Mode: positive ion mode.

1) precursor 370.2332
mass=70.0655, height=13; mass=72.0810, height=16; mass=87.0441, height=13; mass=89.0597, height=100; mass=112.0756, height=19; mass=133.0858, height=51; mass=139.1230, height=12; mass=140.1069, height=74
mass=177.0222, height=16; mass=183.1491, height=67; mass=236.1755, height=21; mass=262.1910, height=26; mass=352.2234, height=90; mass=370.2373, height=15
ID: Tentative composition C18H32N3O5+. Retention 136 s.
Peaks: 370.2373: C18H32N3O5+ (precursor) | 352.2234: C18H30N3O4+ loss of H2O | 262.1910: C15H24N3O+ | 236.1755: C13H22N3O+ | 183.1491: C10H19N2O+ | 140.1069: C8H14NO+ | 139.1230: C8H15N2+ | 112.0756: C6H10NO+ | 87.0441: C4H7O2+ | 72.0810: C4H10N+ | 70.0655: C4H8N+

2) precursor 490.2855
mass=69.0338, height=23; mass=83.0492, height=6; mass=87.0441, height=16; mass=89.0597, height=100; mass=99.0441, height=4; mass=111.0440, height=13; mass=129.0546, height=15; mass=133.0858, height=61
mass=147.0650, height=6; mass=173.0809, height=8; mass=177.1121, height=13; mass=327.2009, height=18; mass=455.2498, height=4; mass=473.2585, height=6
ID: Ion C20H44NO12+, likely [M+NH4]+ of C20H40O12; structure open. Likely class: Organooxygen compounds. Retention 137 s.
Peaks: 473.2585: C20H41O12+ loss of NH3 | 455.2498: C20H39O11+ loss of H2O + NH3 | 327.2009: C14H31O8+ | 177.1121: C8H17O4+ | 173.0809: C8H13O4+ | 147.0650: C6H11O4+ | 129.0546: C6H9O3+ | 111.0440: C6H7O2+ | 99.0441: C5H7O2+ | 89.0597: C4H9O2+ | 87.0441: C4H7O2+ | 83.0492: C5H7O+ | 69.0338: C4H5O+

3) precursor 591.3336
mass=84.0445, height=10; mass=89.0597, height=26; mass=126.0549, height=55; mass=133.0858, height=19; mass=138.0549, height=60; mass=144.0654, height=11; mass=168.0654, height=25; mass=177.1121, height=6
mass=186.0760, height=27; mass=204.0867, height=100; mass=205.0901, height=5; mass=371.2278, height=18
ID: Ion C24H51N2O14+, likely [M+NH4]+ of C24H47NO14; structure open. Likely class: Organooxygen compounds. Retention 138 s.
Peaks: 371.2278: C16H35O9+ | 204.0867: C8H14NO5+ | 186.0760: C8H12NO4+ | 177.1121: C8H17O4+ | 168.0654: C8H10NO3+ | 144.0654: C6H10NO3+ | 138.0549: C7H8NO2+ | 126.0549: C6H8NO2+ | 89.0597: C4H9O2+ | 84.0445: C4H6NO+
Chance of each structure for C24H47NO14 [M+NH4]+: 0.16 CC(=O)NC1C(OCCOCCOCCOCCOCCOCCOCCOCCO)OC(CO)C(O)C1O (in silico) | 0.84 other

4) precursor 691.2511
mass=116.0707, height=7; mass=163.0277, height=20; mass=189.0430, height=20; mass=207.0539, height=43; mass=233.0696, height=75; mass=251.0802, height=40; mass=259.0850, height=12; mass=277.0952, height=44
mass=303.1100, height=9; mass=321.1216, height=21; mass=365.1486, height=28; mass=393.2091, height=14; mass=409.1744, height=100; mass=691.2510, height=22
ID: No annotation. Retention 144 s.

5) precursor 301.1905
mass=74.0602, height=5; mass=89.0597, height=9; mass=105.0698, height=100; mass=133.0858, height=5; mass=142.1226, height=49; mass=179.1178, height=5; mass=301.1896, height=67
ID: Composition C18H25N2O2+; not identified further. Retention 150 s.
Peaks: 301.1896: C18H25N2O2+ (precursor) | 179.1178: C10H15N2O+ | 142.1226: C8H16NO+ | 105.0698: C8H9+ | 74.0602: C3H8NO+

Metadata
Organism: Homo sapiens
Instrument: Q Exactive
Study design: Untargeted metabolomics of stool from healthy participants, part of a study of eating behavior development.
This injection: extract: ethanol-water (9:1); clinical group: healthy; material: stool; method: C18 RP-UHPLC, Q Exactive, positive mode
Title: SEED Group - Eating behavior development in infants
